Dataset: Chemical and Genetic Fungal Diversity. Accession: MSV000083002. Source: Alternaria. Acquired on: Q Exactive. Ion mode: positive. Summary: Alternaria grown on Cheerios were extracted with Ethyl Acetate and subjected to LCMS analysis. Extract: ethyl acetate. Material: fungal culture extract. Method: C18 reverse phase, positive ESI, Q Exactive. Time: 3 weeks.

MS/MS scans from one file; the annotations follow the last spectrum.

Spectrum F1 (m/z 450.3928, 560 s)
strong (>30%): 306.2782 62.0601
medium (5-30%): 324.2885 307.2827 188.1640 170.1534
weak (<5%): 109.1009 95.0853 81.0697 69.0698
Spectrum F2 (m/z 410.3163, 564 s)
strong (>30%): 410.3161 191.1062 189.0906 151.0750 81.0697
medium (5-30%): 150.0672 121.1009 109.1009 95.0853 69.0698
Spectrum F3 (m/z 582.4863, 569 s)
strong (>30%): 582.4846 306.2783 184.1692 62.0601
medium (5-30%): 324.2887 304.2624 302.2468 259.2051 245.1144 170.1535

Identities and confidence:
F1 (450.3928): C28H52NO3+; most likely C28H51NO3 as [M+H]+. No structure assigned. Likely class: Fatty Acyls. Confidence 0.80.
Possible structures for C28H51NO3 [M+H]+ (probability): 0.15 CCCCCC=CCC=CCCCCCCCC(=O)NCCOC(=O)CCCCCCC (in silico) | 0.85 none of these
F2 (410.3163): Main product ions: 191.1062 C12H15O2+, 151.0750 C9H11O2+, 81.0697 C6H9+. The ion is best explained as C28H42O2+.
F3 (582.4863): Formula C38H63NO3 ([M+H]+), rings plus double bonds: 8. No structure assigned.
